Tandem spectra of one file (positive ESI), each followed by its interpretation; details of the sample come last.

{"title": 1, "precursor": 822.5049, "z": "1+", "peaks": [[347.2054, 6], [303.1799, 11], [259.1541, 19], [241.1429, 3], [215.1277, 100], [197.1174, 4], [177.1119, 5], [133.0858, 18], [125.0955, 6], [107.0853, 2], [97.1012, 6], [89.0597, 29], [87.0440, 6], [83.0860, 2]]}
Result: Likely formula C37H72O18 ([M+NH4]+, ion C37H76NO18+). It comes off at 424 s.
Possible structures for C37H72O18 [M+NH4]+ (probability): O=C(O)CCCCCCCC(=O)OCCOCCOCCOCCOCCOCCOCCOCCOCCOCCOCCOCCOCCOCCO (in silico) 0.17; not listed 0.83
Assigned peaks: 87.0440 C4H7O2+; 89.0597 C4H9O2+; 97.1012 C7H13+; 125.0955 C8H13O+; 133.0858 C6H13O3+; 177.1119 C8H17O4+; 215.1277 C11H19O4+; 259.1541 C13H23O5+; 303.1799 C15H27O6+; 347.2054 C17H31O7+

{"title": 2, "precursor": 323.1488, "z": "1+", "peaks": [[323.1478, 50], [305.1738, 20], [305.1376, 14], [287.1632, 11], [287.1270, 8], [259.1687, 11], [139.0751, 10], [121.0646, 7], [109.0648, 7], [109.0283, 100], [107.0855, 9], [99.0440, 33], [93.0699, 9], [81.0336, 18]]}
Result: Likely formula C17H22O6 ([M+H]+, ion C17H23O6+). It comes off at 424 s.
Assigned peaks: 81.0336 C5H5O+; 93.0699 C7H9+; 99.0440 C5H7O2+; 107.0855 C8H11+; 109.0283 C6H5O2+; 109.0648 C7H9O+; 121.0646 C8H9O+; 139.0751 C8H11O2+; 287.1270 C17H19O4+ (2 H2O lost); 305.1376 C17H21O5+ (H2O lost); 323.1478 C17H23O6+ precursor

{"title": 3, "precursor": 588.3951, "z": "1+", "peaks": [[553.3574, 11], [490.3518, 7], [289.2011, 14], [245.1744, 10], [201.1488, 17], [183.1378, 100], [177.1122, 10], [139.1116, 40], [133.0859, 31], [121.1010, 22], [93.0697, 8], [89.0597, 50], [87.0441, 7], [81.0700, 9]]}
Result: Likely formula C27H54O12 ([M+NH4]+, ion C27H58NO12+). It comes off at 425 s.
Assigned peaks: 81.0700 C6H9+; 87.0441 C4H7O2+; 89.0597 C4H9O2+; 93.0697 C7H9+; 121.1010 C9H13+; 133.0859 C6H13O3+; 139.1116 C9H15O+; 177.1122 C8H17O4+; 183.1378 C11H19O2+; 201.1488 C11H21O3+; 245.1744 C13H25O4+; 289.2011 C15H29O5+; 553.3574 C27H53O11+ (H2O + NH3 lost)

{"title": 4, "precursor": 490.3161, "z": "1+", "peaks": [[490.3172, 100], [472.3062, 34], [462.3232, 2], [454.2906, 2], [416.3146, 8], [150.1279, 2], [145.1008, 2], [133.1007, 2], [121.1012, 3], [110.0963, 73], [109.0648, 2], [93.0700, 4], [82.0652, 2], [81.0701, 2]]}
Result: Ion formula C28H44NO6+; adduct and structure open. It comes off at 426 s.
Assigned peaks: 93.0700 C7H9+; 110.0963 C7H12N+; 416.3146 C26H42NO3+ (C2H2O3 lost); 472.3062 C28H42NO5+ (H2O lost); 490.3172 C28H44NO6+ precursor

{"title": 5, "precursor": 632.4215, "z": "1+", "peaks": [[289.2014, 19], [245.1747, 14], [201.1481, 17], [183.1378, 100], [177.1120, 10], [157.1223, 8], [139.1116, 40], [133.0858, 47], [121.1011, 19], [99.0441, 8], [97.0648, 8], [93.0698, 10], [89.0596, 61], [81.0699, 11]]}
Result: Likely formula C29H58O13 ([M+NH4]+, ion C29H62NO13+). It comes off at 429 s.
Assigned peaks: 81.0699 C6H9+; 89.0596 C4H9O2+; 93.0698 C7H9+; 97.0648 C6H9O+; 99.0441 C5H7O2+; 121.1011 C9H13+; 133.0858 C6H13O3+; 139.1116 C9H15O+; 157.1223 C9H17O2+; 177.1120 C8H17O4+; 183.1378 C11H19O2+; 201.1481 C11H21O3+; 245.1747 C13H25O4+; 289.2014 C15H29O5+

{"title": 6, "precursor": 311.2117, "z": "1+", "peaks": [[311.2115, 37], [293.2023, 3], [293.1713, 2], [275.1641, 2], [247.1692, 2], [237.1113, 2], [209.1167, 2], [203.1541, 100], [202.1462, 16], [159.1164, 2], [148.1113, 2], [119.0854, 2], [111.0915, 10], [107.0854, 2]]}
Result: Tentative composition C20H27N2O+. It comes off at 431 s.
Assigned peaks: 111.0915 C6H11N2+; 202.1462 C13H18N2+•; 203.1541 C13H19N2+; 311.2115 C20H27N2O+ precursor

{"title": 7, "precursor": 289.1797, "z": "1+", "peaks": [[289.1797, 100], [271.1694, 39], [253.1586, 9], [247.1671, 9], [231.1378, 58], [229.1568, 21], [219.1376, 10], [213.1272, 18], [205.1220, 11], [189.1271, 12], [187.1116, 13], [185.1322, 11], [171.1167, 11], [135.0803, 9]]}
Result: Ion formula C18H25O3+; adduct and structure open. It comes off at 433 s.
Assigned peaks: 135.0803 C9H11O+; 171.1167 C13H15+; 185.1322 C14H17+; 187.1116 C13H15O+; 189.1271 C13H17O+; 205.1220 C13H17O2+ (C5H8O lost); 213.1272 C15H17O+ (C3H8O2 lost); 219.1376 C14H19O2+ (C4H6O lost); 231.1378 C15H19O2+ (C3H6O lost); 253.1586 C18H21O+ (2 H2O lost); 271.1694 C18H23O2+ (H2O lost); 289.1797 C18H25O3+ precursor

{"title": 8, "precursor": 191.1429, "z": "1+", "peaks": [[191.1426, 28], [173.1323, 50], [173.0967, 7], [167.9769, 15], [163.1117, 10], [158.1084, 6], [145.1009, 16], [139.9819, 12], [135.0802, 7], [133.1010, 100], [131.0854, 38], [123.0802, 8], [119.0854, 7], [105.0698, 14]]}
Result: Ion formula C13H19O+; adduct and structure open. It comes off at 436 s.
Assigned peaks: 105.0698 C8H9+ (C5H10O lost); 119.0854 C9H11+ (C4H8O lost); 123.0802 C8H11O+ (C5H8 lost); 131.0854 C10H11+ (C3H8O lost); 133.1010 C10H13+ (C3H6O lost); 135.0802 C9H11O+ (C4H8 lost); 145.1009 C11H13+ (C2H6O lost); 163.1117 C11H15O+ (C2H4 lost); 173.1323 C13H17+ (H2O lost); 191.1426 C13H19O+ precursor

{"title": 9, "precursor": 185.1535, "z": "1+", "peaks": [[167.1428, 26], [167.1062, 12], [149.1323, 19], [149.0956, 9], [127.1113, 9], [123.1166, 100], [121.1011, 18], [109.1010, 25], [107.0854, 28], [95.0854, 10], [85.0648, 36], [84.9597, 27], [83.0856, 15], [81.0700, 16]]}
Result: Likely formula C11H20O2 ([M+H]+, ion C11H21O2+). It comes off at 437 s.
Assigned peaks: 81.0700 C6H9+; 83.0856 C6H11+; 85.0648 C5H9O+; 95.0854 C7H11+ (C4H10O2 lost); 107.0854 C8H11+ (C3H10O2 lost); 109.1010 C8H13+ (C3H8O2 lost); 121.1011 C9H13+ (C2H8O2 lost); 123.1166 C9H15+ (C2H6O2 lost); 127.1113 C8H15O+ (C3H6O lost); 149.1323 C11H17+ (2 H2O lost); 167.1428 C11H19O+ (H2O lost)

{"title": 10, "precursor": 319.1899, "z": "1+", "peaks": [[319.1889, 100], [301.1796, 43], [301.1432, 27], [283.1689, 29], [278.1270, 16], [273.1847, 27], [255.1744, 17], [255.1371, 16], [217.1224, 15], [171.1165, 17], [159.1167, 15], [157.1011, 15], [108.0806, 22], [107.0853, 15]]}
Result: Ion formula C19H27O4+; adduct and structure open. It comes off at 440 s.
Assigned peaks: 107.0853 C8H11+; 157.1011 C12H13+; 159.1167 C12H15+; 171.1165 C13H15+; 217.1224 C14H17O2+; 255.1371 C17H19O2+ (C2H8O2 lost); 255.1744 C18H23O+ (CH2O2 + H2O lost); 273.1847 C18H25O2+ (CH2O2 lost); 283.1689 C19H23O2+ (2 H2O lost); 301.1796 C19H25O3+ (H2O lost); 319.1889 C19H27O4+ precursor

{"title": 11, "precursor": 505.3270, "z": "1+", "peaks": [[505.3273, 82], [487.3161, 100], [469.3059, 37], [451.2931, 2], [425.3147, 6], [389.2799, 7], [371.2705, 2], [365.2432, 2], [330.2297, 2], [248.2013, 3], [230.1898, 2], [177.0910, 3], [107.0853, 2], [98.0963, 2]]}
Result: Ion formula C28H45N2O6+; adduct and structure open. It comes off at 441 s.
Assigned peaks: 389.2799 C23H37N2O3+; 425.3147 C27H41N2O2+ (CH4O4 lost); 469.3059 C28H41N2O4+ (2 H2O lost); 487.3161 C28H43N2O5+ (H2O lost); 505.3273 C28H45N2O6+ precursor

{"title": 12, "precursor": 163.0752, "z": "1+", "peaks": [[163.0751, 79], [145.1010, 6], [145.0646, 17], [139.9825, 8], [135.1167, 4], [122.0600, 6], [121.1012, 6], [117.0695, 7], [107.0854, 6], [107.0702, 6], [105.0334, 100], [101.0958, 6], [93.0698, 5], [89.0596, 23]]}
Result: Ion formula C10H11O2+; adduct and structure open. It comes off at 443 s.
Assigned peaks: 93.0698 C7H9+ (C3H2O2 lost); 105.0334 C7H5O+ (C3H6O lost); 107.0854 C8H11+ (C2O2 lost); 117.0695 C9H9+ (CH2O2 lost); 145.0646 C10H9O+ (H2O lost); 163.0751 C10H11O2+ precursor

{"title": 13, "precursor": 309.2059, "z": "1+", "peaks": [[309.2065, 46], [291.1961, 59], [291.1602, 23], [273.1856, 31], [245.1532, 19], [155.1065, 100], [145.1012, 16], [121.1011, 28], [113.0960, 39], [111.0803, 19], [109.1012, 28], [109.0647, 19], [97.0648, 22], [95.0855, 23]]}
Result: Ion formula C18H29O4+; adduct and structure open. It comes off at 445 s.
Assigned peaks: 95.0855 C7H11+; 97.0648 C6H9O+; 109.0647 C7H9O+; 109.1012 C8H13+; 111.0803 C7H11O+; 113.0960 C7H13O+; 121.1011 C9H13+; 145.1012 C11H13+; 155.1065 C9H15O2+; 245.1532 C16H21O2+ (C2H8O2 lost); 273.1856 C18H25O2+ (2 H2O lost); 291.1961 C18H27O3+ (H2O lost); 309.2065 C18H29O4+ precursor

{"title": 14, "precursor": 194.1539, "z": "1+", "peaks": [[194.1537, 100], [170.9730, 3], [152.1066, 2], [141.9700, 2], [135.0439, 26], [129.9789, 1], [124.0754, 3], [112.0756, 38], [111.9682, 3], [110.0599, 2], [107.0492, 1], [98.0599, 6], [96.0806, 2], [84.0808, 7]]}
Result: Ion formula C12H20NO+; adduct and structure open. It comes off at 451 s.
Assigned peaks: 84.0808 C5H10N+; 96.0806 C6H10N+ (C6H10O lost); 98.0599 C5H8NO+ (C7H12 lost); 110.0599 C6H8NO+ (C6H12 lost); 112.0756 C6H10NO+ (C6H10 lost); 124.0754 C7H10NO+ (C5H10 lost); 152.1066 C9H14NO+ (C3H6 lost); 194.1537 C12H20NO+ precursor

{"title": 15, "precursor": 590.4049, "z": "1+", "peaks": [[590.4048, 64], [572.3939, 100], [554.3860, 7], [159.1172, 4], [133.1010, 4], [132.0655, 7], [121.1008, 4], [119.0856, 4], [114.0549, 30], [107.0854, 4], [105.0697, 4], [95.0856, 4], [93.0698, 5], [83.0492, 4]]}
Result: Ion formula C34H56NO7+; adduct and structure open. It comes off at 451 s.
Assigned peaks: 93.0698 C7H9+; 95.0856 C7H11+; 105.0697 C8H9+; 107.0854 C8H11+; 114.0549 C5H8NO2+; 119.0856 C9H11+; 132.0655 C5H10NO3+; 572.3939 C34H54NO6+ (H2O lost); 590.4048 C34H56NO7+ precursor

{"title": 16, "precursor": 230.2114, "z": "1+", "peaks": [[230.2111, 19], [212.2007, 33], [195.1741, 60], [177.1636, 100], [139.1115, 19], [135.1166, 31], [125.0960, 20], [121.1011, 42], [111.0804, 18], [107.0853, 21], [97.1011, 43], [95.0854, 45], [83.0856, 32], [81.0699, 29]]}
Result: Ion formula C13H28NO2+; adduct and structure open. It comes off at 453 s.
Assigned peaks: 81.0699 C6H9+; 83.0856 C6H11+; 95.0854 C7H11+; 97.1011 C7H13+; 107.0853 C8H11+; 111.0804 C7H11O+; 121.1011 C9H13+; 125.0960 C8H13O+; 135.1166 C10H15+ (C3H13NO2 lost); 177.1636 C13H21+ (2 H2O + NH3 lost); 195.1741 C13H23O+ (H2O + NH3 lost); 212.2007 C13H26NO+ (H2O lost); 230.2111 C13H28NO2+ precursor

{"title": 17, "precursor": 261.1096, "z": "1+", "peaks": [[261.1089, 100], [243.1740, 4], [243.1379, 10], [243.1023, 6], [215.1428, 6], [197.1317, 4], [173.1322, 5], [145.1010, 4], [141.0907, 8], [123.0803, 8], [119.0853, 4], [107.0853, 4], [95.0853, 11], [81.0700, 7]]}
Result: Likely formula C13H18O4 ([M+Na]+, ion C13H18NaO4+). This ion alone may not settle the call. It comes off at 455 s.
Assigned peaks: 81.0700 C6H9+; 95.0853 C7H11+; 107.0853 C8H11+; 119.0853 C9H11+; 123.0803 C8H11O+; 141.0907 C8H13O2+; 145.1010 C11H13+; 261.1089 C13H18NaO4+ precursor

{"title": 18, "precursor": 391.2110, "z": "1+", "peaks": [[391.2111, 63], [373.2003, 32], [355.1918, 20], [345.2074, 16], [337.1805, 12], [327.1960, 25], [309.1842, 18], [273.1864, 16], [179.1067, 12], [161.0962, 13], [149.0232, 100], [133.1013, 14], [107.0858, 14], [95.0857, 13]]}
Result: Ion formula C22H31O6+; adduct and structure open. It comes off at 456 s.
Assigned peaks: 95.0857 C7H11+; 107.0858 C8H11+; 133.1013 C10H13+; 149.0232 C8H5O3+; 161.0962 C11H13O+; 179.1067 C11H15O2+; 309.1842 C21H25O2+ (CH6O4 lost); 327.1960 C21H27O3+ (CH2O2 + H2O lost); 337.1805 C22H25O3+ (3 H2O lost); 373.2003 C22H29O5+ (H2O lost); 391.2111 C22H31O6+ precursor

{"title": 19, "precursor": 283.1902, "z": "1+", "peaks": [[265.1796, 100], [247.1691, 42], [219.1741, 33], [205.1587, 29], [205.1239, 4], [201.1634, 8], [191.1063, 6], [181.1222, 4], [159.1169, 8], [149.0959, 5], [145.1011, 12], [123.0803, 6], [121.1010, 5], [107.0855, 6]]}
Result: Likely formula C16H26O4 ([M+H]+, ion C16H27O4+). It comes off at 457 s.
Assigned peaks: 107.0855 C8H11+; 121.1010 C9H13+; 123.0803 C8H11O+; 145.1011 C11H13+; 149.0959 C10H13O+; 181.1222 C11H17O2+; 201.1634 C15H21+ (CH6O4 lost); 205.1587 C14H21O+ (C2H6O3 lost); 219.1741 C15H23O+ (CH2O2 + H2O lost); 247.1691 C16H23O2+ (2 H2O lost); 265.1796 C16H25O3+ (H2O lost)

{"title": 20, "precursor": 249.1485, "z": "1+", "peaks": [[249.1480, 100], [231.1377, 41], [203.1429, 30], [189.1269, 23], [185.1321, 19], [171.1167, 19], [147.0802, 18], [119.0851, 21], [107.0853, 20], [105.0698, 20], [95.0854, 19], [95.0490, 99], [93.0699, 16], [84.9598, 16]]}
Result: Likely formula C15H20O3 ([M+H]+, ion C15H21O3+). Class: Prenol lipids. It comes off at 458 s.
Assigned peaks: 93.0699 C7H9+; 95.0490 C6H7O+; 95.0854 C7H11+; 105.0698 C8H9+; 107.0853 C8H11+; 119.0851 C9H11+; 147.0802 C10H11O+; 171.1167 C13H15+ (C2H6O3 lost); 185.1321 C14H17+ (CH2O2 + H2O lost); 189.1269 C13H17O+ (C2H4O2 lost); 203.1429 C14H19O+ (CH2O2 lost); 231.1377 C15H19O2+ (H2O lost); 249.1480 C15H21O3+ precursor

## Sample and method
Source given for the study: environmental samples
MS platform: Q Exactive
Preparation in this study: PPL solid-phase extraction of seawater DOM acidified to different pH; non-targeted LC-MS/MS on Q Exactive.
Sample metadata: setting: coastal pier, seawater; extract: PPL solid-phase extraction at pH 6; material: seawater dissolved organic matter; treatment: sample pH 6 before extraction
Data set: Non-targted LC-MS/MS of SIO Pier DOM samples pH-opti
